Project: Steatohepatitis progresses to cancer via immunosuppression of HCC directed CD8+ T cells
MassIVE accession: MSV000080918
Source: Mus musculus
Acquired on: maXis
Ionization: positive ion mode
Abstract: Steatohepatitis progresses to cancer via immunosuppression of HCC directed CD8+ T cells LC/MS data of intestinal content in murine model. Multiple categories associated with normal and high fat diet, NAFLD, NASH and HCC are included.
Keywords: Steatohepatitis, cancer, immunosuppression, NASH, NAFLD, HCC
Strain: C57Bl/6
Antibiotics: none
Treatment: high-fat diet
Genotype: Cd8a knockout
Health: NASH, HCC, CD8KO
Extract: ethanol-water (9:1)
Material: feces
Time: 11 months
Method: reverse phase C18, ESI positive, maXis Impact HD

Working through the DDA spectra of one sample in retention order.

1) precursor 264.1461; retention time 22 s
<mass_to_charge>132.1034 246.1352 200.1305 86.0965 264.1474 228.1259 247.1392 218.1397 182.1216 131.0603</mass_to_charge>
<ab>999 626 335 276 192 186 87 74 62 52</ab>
<assignment>"C6H14NO2+" "C11H20NO5+" "" "C5H12N+" "" "" "" "C10H20NO4+" "" ""</assignment>
Assignment: Likely formula C11H21NO6 ([M+H]+, ion C11H22NO6+). Likely class: Carboxylic acids and derivatives.
Structure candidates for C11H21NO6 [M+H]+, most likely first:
CC(C)CC(NCC(=O)C(O)C(O)CO)C(=O)O (0.08)
CC(C)CC(NC1OC(CO)C(O)C1O)C(=O)O (in silico) (0.03)
CC(C)CC(NC(=O)CC(O)C(O)CO)C(=O)O (in silico) (0.03)
not listed (0.86)

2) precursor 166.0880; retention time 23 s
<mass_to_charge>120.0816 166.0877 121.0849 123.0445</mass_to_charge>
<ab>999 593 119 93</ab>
<assignment>"C8H10N+" "C9H12NO2+ precursor" "" ""</assignment>
Assignment: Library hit: Phenylalanine; C9H11NO2; [M+H]+; NC(Cc1ccccc1)C(=O)O. Class: Carboxylic acids and derivatives.

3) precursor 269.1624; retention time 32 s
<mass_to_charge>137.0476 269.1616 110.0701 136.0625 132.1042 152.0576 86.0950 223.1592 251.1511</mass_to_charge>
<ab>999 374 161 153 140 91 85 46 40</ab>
<assignment>"" "C12H21N4O3+ precursor" "C5H8N3+" "" "" "" "C5H12N+" "" "C12H19N4O2+"</assignment>
Assignment: Likely formula C12H20N4O3 ([M+H]+, ion C12H21N4O3+). Likely class: Carboxylic acids and derivatives.
Structure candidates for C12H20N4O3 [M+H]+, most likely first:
Histidinyl-Isoleucine, CCC(C)C(NC(=O)C(N)Cc1c[nH]cn1)C(=O)O (0.11)
Histidinyl-Leucine, CC(C)CC(NC(=O)C(N)Cc1c[nH]cn1)C(=O)O (0.10)
not listed (0.79)

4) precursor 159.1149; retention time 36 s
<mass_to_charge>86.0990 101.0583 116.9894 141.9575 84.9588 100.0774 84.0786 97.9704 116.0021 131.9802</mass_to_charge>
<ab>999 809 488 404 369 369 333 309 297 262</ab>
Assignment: Unknown.

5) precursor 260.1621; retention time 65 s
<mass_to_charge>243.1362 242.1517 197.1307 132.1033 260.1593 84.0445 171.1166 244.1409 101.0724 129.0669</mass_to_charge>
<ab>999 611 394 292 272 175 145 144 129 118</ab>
<assignment>"C11H19N2O4+" "C11H20N3O3+" "" "C6H14NO2+" "C11H22N3O4+ precursor" "C4H6NO+" "" "" "C4H9N2O+" "C5H9N2O2+"</assignment>
Assignment: Likely formula C11H21N3O4 ([M+H]+, ion C11H22N3O4+). Likely class: Carboxylic acids and derivatives.

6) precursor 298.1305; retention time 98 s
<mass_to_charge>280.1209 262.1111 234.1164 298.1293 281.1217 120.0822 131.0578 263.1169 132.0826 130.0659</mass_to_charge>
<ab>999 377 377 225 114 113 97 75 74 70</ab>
<assignment>"C14H18NO5+" "" "" "C14H20NO6+ precursor" "" "C8H10N+" "" "" "" "C9H8N+"</assignment>
Assignment: Likely formula C14H19NO6 ([M+H]+, ion C14H20NO6+). Likely class: Carboxylic acids and derivatives.
Structure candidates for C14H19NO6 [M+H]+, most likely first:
O=C(O)C(Cc1ccccc1)NCC1(O)OCC(O)C1O (0.24)
O=C(O)C(Cc1ccccc1)NCC(=O)C(O)C(O)CO (0.19)
not listed (0.57)

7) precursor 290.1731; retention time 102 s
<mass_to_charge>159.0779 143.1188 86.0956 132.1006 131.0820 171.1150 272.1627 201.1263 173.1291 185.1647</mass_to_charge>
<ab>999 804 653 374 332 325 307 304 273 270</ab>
<assignment>"C6H11N2O3+" "C7H15N2O+" "C5H12N+" "C6H14NO2+" "C5H11N2O2+" "" "C12H22N3O4+" "" "C8H17N2O2+" "C10H21N2O+"</assignment>
Assignment: Likely formula C12H23N3O5 ([M+H]+, ion C12H24N3O5+).

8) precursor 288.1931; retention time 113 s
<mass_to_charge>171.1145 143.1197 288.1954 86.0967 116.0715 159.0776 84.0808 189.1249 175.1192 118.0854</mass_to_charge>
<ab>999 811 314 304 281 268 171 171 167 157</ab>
<assignment>"C8H15N2O2+" "" "" "C5H12N+" "C5H10NO2+" "C6H11N2O3+" "C5H10N+" "C8H17N2O3+" "" "C5H12NO2+"</assignment>
Assignment: Likely formula C13H25N3O4 ([M+H]+, ion C13H26N3O4+).
Structure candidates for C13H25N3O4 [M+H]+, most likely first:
Gly-Leu-Val, CC(C)CC(NC(=O)CN)C(=O)NC(C(=O)O)C(C)C (0.06)
Gly-Ile-Val, CCC(C)C(NC(=O)CN)C(=O)NC(C(=O)O)C(C)C (0.04)
not listed (0.90)

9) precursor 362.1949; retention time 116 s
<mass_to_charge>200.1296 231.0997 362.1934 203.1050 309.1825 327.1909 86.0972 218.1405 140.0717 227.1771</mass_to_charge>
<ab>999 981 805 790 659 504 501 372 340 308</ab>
<assignment>"C10H18NO3+" "" "C15H28N3O7+ precursor" "C13H15O2+" "" "" "C5H12N+" "" "C7H10NO2+" "C12H23N2O2+"</assignment>
Assignment: Likely formula C15H27N3O7 ([M+H]+, ion C15H28N3O7+).

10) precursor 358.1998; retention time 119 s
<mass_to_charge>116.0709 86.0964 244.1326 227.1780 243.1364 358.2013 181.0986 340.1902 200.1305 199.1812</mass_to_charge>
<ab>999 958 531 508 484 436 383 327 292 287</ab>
<assignment>"C5H10NO2+" "C5H12N+" "C15H18NO2+" "" "" "C16H28N3O6+ precursor" "C9H13N2O2+" "C16H26N3O5+" "" "C11H23N2O+"</assignment>
Assignment: Likely formula C16H27N3O6 ([M+H]+, ion C16H28N3O6+).

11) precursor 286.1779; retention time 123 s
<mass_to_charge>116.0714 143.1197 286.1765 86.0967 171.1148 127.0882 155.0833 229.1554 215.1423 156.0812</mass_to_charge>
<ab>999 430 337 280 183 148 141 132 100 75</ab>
<assignment>"C5H10NO2+" "" "C13H24N3O4+ precursor" "C5H12N+" "" "C6H11N2O+" "" "C11H21N2O3+" "" "C11H10N+"</assignment>
Assignment: Likely formula C13H23N3O4 ([M+H]+, ion C13H24N3O4+). Likely class: Carboxylic acids and derivatives.
Structure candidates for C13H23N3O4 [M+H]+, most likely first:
Gly-Leu-Pro, CC(C)CC(NC(=O)CN)C(=O)N1CCCC1C(=O)O (0.15)
Gly-Ile-Pro, CCC(C)C(NC(=O)CN)C(=O)N1CCCC1C(=O)O (0.05)
not listed (0.80)

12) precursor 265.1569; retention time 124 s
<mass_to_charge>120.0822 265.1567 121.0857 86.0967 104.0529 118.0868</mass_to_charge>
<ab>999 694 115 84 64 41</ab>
<assignment>"C8H10N+ phenylalanine immonium" "C14H21N2O3+ precursor" "" "C5H12N+" "" "C5H12NO2+ (*NC(C(=O)O)C(C)C)"</assignment>
Assignment: [M+H]+ of Phenylalanylvaline (C14H20N2O3); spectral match. CC(C)C(NC(=O)C(N)Cc1ccccc1)C(=O)O. Belongs to Organic acids and derivatives > Carboxylic acids and derivatives.

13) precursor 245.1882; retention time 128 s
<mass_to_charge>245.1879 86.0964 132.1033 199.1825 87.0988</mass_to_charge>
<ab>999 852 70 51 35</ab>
<assignment>"C12H25N2O3+ precursor" "C5H12N+" "C6H14NO2+" "C11H23N2O+" ""</assignment>
Assignment: Tentative composition C12H25N2O3+. Likely class: Carboxylic acids and derivatives. Possibly formed in the source.

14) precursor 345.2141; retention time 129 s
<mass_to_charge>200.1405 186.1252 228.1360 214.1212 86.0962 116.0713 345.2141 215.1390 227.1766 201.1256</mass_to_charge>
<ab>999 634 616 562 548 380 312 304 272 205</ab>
<assignment>"" "" "" "" "C5H12N+" "C5H10NO2+" "C15H29N4O5+ precursor" "C10H19N2O3+" "C12H23N2O2+" ""</assignment>
Assignment: Likely formula C15H28N4O5 ([M+H]+, ion C15H29N4O5+).
Structure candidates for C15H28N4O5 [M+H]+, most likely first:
Asn-Val-Ile, CCC(C)C(NC(=O)C(NC(=O)C(N)CC(N)=O)C(C)C)C(=O)O (0.07)
Asn-Val-Leu, CC(C)CC(NC(=O)C(NC(=O)C(N)CC(N)=O)C(C)C)C(=O)O (0.05)
Asn-Ile-Val, CCC(C)C(NC(=O)C(N)CC(N)=O)C(=O)NC(C(=O)O)C(C)C (0.03)
not listed (0.85)

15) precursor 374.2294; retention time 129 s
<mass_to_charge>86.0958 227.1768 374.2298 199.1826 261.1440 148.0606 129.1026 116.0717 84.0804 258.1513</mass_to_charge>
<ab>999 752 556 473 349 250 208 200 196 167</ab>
<assignment>"C5H12N+" "C12H23N2O2+" "C17H32N3O6+ precursor" "C11H23N2O+" "C11H21N2O5+" "C5H10NO4+" "C6H13N2O+" "C5H10NO2+" "C5H10N+" "C16H20NO2+"</assignment>
Assignment: Likely formula C17H31N3O6 ([M+H]+, ion C17H32N3O6+).
Structure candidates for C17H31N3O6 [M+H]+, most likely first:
Leu-Leu-Glu, CC(C)CC(N)C(=O)NC(CC(C)C)C(=O)NC(CCC(=O)O)C(=O)O (0.09)
Ile-Ile-Glu, CCC(C)C(N)C(=O)NC(C(=O)NC(CCC(=O)O)C(=O)O)C(C)CC (0.05)
Leu-Ile-Glu, CCC(C)C(NC(=O)C(N)CC(C)C)C(=O)NC(CCC(=O)O)C(=O)O (0.04)
Ile-Leu-Glu, CCC(C)C(N)C(=O)NC(CC(C)C)C(=O)NC(CCC(=O)O)C(=O)O (0.04)
not listed (0.78)

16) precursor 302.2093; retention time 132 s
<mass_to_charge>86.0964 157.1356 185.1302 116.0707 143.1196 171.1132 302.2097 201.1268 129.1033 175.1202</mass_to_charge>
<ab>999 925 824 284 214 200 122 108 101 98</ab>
<assignment>"C5H12N+" "" "C9H17N2O2+" "C5H10NO2+" "" "C8H15N2O2+" "C14H28N3O4+ precursor" "" "C6H13N2O+" ""</assignment>
Assignment: Likely formula C14H27N3O4 ([M+H]+, ion C14H28N3O4+).
Structure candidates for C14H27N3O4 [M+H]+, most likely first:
Ala-Leu-Val, CC(C)CC(NC(=O)C(C)N)C(=O)NC(C(=O)O)C(C)C (0.17)
Ala-Ile-Val, CCC(C)C(NC(=O)C(C)N)C(=O)NC(C(=O)O)C(C)C (0.09)
Ala-Val-Leu, CC(C)CC(NC(=O)C(NC(=O)C(C)N)C(C)C)C(=O)O (0.03)
not listed (0.71)

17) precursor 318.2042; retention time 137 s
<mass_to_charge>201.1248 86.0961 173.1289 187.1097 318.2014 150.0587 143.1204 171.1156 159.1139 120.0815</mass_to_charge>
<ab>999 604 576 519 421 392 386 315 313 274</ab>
<assignment>"C9H17N2O3+" "C5H12N+" "C8H17N2O2+" "" "C14H28N3O5+ precursor" "" "" "C13H15+" "C7H15N2O2+" "C8H10N+"</assignment>
Assignment: Likely formula C14H27N3O5 ([M+H]+, ion C14H28N3O5+). Likely class: Carboxylic acids and derivatives.

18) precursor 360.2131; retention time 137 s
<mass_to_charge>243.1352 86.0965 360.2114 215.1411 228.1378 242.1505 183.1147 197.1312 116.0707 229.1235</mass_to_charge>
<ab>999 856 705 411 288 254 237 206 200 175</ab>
<assignment>"C11H19N2O4+" "C5H12N+" "C16H30N3O6+ precursor" "" "C15H18NO+" "C11H20N3O3+" "" "C15H17+" "C5H10NO2+" "C15H17O2+"</assignment>
Assignment: Likely formula C16H29N3O6 ([M+H]+, ion C16H30N3O6+).

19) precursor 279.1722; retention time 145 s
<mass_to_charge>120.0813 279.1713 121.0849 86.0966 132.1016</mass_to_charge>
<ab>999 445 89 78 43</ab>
<assignment>"C8H10N+" "C15H23N2O3+ precursor" "" "C5H12N+" "C6H14NO2+"</assignment>
Assignment: [M+H]+ of H-Phe-Leu-OH (C15H22N2O3); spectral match. C(CC(C)C)(NC(=O)C(N)Cc1ccccc1)C(=O)O The isomer Phenylalanylisoleucine (CCC(C)C(NC(=O)C(N)Cc1ccccc1)C(=O)O) fits about as well. Class: Carboxylic acids and derivatives.

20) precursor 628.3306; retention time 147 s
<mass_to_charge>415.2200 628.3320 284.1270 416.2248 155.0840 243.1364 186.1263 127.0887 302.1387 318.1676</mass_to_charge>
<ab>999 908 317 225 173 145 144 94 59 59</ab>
<assignment>"" "C27H46N7O10+ precursor" "" "" "C12H11+" "" "C13H16N+" "" "" ""</assignment>
Assignment: Likely formula C27H45N7O10 ([M+H]+, ion C27H46N7O10+).
Structure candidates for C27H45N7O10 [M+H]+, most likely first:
CCC(C)C(NC(=O)C(CCC(=O)O)NC(=O)CNC(=O)C1CCCN1C(=O)C(NC(=O)C(N)CC(N)=O)C(C)C)C(=O)O (in silico) (0.08)
CC(C)CC(NC(=O)C(CCC(=O)O)NC(=O)CNC(=O)C1CCCN1C(=O)C(NC(=O)C(N)CC(N)=O)C(C)C)C(=O)O (in silico) (0.03)
not listed (0.89)

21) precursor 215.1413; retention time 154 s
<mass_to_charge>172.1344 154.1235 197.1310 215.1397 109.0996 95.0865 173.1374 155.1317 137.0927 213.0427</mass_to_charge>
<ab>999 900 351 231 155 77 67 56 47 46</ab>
<assignment>"C9H18NO2+" "C9H16NO+" "" "C10H19N2O3+ precursor" "C8H13+" "C7H11+" "" "" "C4H13N2O3+" ""</assignment>
Assignment: Likely formula C10H18N2O3 ([M+H]+, ion C10H19N2O3+).
Structure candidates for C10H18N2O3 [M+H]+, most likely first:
Dethiobiotin, CC1NC(=O)NC1CCCCCC(=O)O (0.38)
2-[1-[(carbamoylamino)methyl]cyclohexyl]acetic acid, NC(=O)NCC1(CC(=O)O)CCCCC1 (0.16)
not listed (0.46)

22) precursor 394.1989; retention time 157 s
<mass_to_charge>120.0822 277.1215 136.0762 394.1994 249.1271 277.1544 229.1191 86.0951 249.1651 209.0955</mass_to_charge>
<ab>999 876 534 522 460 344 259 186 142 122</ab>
<assignment>"C8H10N+" "" "C8H10NO+" "C19H28N3O6+ precursor" "C18H17O+" "C15H21N2O3+" "C10H17N2O4+" "C5H12N+" "" "C15H13O+"</assignment>
Assignment: Likely formula C19H27N3O6 ([M+H]+, ion C19H28N3O6+).

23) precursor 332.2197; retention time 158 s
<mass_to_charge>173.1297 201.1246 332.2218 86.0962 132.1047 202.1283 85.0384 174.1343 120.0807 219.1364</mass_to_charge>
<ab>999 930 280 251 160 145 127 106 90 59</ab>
<assignment>"C8H17N2O2+" "C9H17N2O3+" "" "C5H12N+" "" "" "C3H5N2O+" "" "C8H10N+" ""</assignment>
Assignment: Likely formula C15H29N3O5 ([M+H]+, ion C15H30N3O5+). Likely class: Carboxylic acids and derivatives.
Structure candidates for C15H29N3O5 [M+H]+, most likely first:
Ser-Leu-Leu, CC(C)CC(NC(=O)C(CC(C)C)NC(=O)C(N)CO)C(=O)O (0.23)
Ser-Leu-Ile, CCC(C)C(NC(=O)C(CC(C)C)NC(=O)C(N)CO)C(=O)O (0.09)
Ser-Ile-Leu, CCC(C)C(NC(=O)C(N)CO)C(=O)NC(CC(C)C)C(=O)O (0.07)
Ser-Ile-Ile, CCC(C)C(NC(=O)C(NC(=O)C(N)CO)C(C)CC)C(=O)O (0.05)
not listed (0.56)

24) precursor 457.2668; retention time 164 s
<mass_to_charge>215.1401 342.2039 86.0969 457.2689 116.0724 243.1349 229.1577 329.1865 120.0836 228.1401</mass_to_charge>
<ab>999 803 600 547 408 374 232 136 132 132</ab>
<assignment>"C10H19N2O3+" "C16H28N3O5+" "C5H12N+" "C21H37N4O7+ precursor" "" "C11H19N2O4+" "C16H21O+" "C19H25N2O3+" "" "C15H18NO+"</assignment>
Assignment: Likely formula C21H36N4O7 ([M+H]+, ion C21H37N4O7+). Likely class: Carboxylic acids and derivatives.
Structure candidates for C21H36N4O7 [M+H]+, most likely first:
CC(C)CC(NC(=O)C(N)CCC(=O)O)C(=O)NC(C(=O)N1CCCC1C(=O)O)C(C)C (in silico) (0.07)
CCC(C)C(NC(=O)C(N)CCC(=O)O)C(=O)NC(C(=O)N1CCCC1C(=O)O)C(C)C (in silico) (0.06)
not listed (0.87)

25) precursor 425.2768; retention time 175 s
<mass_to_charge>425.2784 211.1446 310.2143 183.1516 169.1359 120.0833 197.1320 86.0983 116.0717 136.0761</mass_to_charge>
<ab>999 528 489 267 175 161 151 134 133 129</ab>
<assignment>"C21H37N4O5+ precursor" "C11H19N2O2+" "C16H28N3O3+" "" "" "" "C15H17+" "" "C5H10NO2+" "C8H10NO+"</assignment>
Assignment: Likely formula C21H36N4O5 ([M+H]+, ion C21H37N4O5+).
Structure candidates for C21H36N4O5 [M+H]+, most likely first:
CC(C)CC(N)C(=O)N1CCCC1C(=O)NC(C(=O)N1CCCC1C(=O)O)C(C)C (in silico) (0.07)
CCC(C)C(N)C(=O)N1CCCC1C(=O)NC(C(=O)N1CCCC1C(=O)O)C(C)C (in silico) (0.05)
not listed (0.88)

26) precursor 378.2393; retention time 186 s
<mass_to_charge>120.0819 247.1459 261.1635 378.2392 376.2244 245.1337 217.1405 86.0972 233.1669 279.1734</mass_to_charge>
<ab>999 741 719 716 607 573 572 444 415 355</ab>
<assignment>"C8H10N+" "" "" "C20H32N3O4+ precursor" "" "C19H17+" "" "C5H12N+" "C14H21N2O+" ""</assignment>
Assignment: Likely formula C20H31N3O4 ([M+H]+, ion C20H32N3O4+). Likely class: Polypeptides.

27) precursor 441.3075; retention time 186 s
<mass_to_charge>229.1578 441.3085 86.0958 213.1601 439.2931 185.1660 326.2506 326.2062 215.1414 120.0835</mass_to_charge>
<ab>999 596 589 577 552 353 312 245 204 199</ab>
<assignment>"C16H21O+" "C22H41N4O5+ precursor" "C5H12N+" "C11H21N2O2+" "" "C10H21N2O+" "" "C16H28N3O4+" "" ""</assignment>
Assignment: Likely formula C22H40N4O5 ([M+H]+, ion C22H41N4O5+).

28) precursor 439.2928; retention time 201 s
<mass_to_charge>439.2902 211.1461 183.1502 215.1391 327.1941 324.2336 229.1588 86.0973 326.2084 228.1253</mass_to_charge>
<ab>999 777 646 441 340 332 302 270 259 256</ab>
<assignment>"C22H39N4O5+ precursor" "" "C10H19N2O+" "C10H19N2O3+" "" "" "C16H21O+" "C5H12N+" "" ""</assignment>
Assignment: Likely formula C22H38N4O5 ([M+H]+, ion C22H39N4O5+). Likely class: Polypeptides.
Structure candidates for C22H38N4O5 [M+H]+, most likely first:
CCC(C)C(N)C(=O)N1CCCC1C(=O)NC(CC(C)C)C(=O)N1CCCC1C(=O)O (in silico) (0.05)
CC(C)CC(N)C(=O)N1CCCC1C(=O)NC(CC(C)C)C(=O)N1CCCC1C(=O)O (in silico) (0.04)
CCC(C)C(NC(=O)C1CCCN1C(=O)C(N)CC(C)C)C(=O)N1CCCC1C(=O)O (in silico) (0.03)
not listed (0.88)

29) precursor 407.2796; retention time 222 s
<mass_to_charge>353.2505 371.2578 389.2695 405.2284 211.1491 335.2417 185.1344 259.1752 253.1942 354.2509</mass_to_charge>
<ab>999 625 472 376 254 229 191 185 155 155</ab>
<assignment>"C24H33O2+" "C24H35O3+" "C24H37O4+" "" "C16H19+" "" "C14H17+" "" "" ""</assignment>
Assignment: Ion formula C24H39O5+; adduct and structure open. Likely class: Steroids and steroid derivatives.

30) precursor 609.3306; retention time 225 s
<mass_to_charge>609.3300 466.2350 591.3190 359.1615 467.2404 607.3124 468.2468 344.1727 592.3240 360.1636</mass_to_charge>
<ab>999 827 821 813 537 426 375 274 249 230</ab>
<assignment>"C33H45N4O7+ precursor" "" "C33H43N4O6+" "" "C28H35O6+" "" "C26H34N3O5+" "" "" ""</assignment>
Assignment: Likely formula C33H44N4O7 ([M+H]+, ion C33H45N4O7+). Likely class: Tetrapyrroles and derivatives.
